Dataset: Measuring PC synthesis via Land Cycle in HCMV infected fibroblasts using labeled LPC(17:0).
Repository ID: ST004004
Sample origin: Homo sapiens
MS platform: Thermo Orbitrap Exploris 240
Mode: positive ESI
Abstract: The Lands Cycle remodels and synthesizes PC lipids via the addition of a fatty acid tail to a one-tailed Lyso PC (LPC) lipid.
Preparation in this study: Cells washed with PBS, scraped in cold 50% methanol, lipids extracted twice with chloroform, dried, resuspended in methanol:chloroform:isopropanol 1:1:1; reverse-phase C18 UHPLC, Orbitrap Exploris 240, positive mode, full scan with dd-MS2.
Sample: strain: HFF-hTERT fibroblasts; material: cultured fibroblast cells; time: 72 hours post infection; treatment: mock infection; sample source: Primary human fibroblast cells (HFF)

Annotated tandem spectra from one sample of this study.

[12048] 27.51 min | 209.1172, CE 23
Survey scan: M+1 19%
• (135.0804; 774) "C9H11O+ loss of C3H6O2"
• (149.0233; 77)
• (209.1172; 999) "precursor"
ID: Ion formula C12H17O3+; adduct and structure open.

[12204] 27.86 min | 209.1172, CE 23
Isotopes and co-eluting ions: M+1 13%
• (135.0804; 732) "C9H11O+ loss of C3H6O2"
• (209.1171; 999) "precursor"
ID: Ion formula C12H17O3+; adduct and structure open.

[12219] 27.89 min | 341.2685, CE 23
• (57.0699; 93) "C4H9+"
• (58.9845; 36)
• (60.0230; 33)
• (61.9359; 36)
• (65.0190; 38)
• (71.0856; 65) "C5H11+"
• (81.0700; 64) "C6H9+"
• (92.0543; 34)
• (99.0804; 162) "C6H11O+"
• (127.1120; 154) "C8H15O+"
• (173.0960; 78) "C12H13O+"
• (228.9624; 44)
• (341.2684; 999) "precursor"
ID: Ion formula C20H37O4+; adduct and structure open.

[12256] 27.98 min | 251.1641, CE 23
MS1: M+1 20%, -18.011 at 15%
• (83.0058; 161)
• (104.0534; 142)
• (117.0910; 217) "C6H13O2+"
• (135.0806; 384) "C9H11O+"
• (234.9442; 124)
• (251.1637; 999) "precursor"
ID: Ion formula C15H23O3+; adduct and structure open.

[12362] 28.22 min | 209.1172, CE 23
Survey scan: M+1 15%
• (81.9415; 25)
• (100.0621; 27)
• (135.0804; 754) "C9H11O+ loss of C3H6O2"
• (202.0778; 122)
• (209.1172; 999) "precursor"
ID: Ion formula C12H17O3+; adduct and structure open.
Candidates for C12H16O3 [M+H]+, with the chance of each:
ethyl 2-(4-methoxyphenyl)propanoate, CCOC(=O)C(C)c1ccc(OC)cc1 (13%)
something else (87%)

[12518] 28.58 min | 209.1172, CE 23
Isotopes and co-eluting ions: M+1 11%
• (52.0441; 30)
• (135.0804; 737) "C9H11O+ loss of C3H6O2"
• (144.9919; 30)
• (148.1945; 32)
• (192.1657; 33)
• (209.1172; 999) "precursor"
ID: Ion formula C12H17O3+; adduct and structure open.

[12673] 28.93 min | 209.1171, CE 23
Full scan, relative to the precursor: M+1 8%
• (96.1090; 29)
• (106.0061; 28)
• (110.1328; 27)
• (135.0804; 799) "C9H11O+ loss of C3H6O2"
• (202.0894; 56)
• (209.1172; 999) "precursor"
ID: Ion formula C12H17O3+; adduct and structure open.
Candidates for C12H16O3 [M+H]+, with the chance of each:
ethyl 2-(4-methoxyphenyl)propanoate, CCOC(=O)C(C)c1ccc(OC)cc1 (12%)
something else (88%)

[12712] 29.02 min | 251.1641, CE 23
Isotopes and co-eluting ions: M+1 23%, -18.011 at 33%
• (117.0913; 378) "C6H13O2+"
• (135.0807; 534) "C9H11O+"
• (180.0470; 270)
• (209.9848; 318)
• (251.1644; 999) "precursor"
ID: Ion formula C15H23O3+; adduct and structure open.

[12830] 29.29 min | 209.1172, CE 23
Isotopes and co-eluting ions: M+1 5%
• (76.0819; 27)
• (135.0804; 749) "C9H11O+ loss of C3H6O2"
• (154.8727; 25)
• (186.1806; 24)
• (209.1172; 999) "precursor"
ID: Ion formula C12H17O3+; adduct and structure open.
Candidates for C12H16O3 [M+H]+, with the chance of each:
ethyl 2-(4-methoxyphenyl)propanoate, CCOC(=O)C(C)c1ccc(OC)cc1 (12%)
something else (88%)

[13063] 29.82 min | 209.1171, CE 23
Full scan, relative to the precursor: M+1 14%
• (68.0634; 23)
• (135.0804; 717) "C9H11O+ loss of C3H6O2"
• (209.1171; 999) "precursor"
ID: Ion formula C12H17O3+; adduct and structure open.

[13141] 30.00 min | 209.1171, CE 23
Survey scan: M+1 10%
• (65.0556; 23)
• (135.0804; 745) "C9H11O+ loss of C3H6O2"
• (174.8550; 28)
• (199.2258; 23)
• (209.1172; 999) "precursor"
ID: Ion formula C12H17O3+; adduct and structure open.
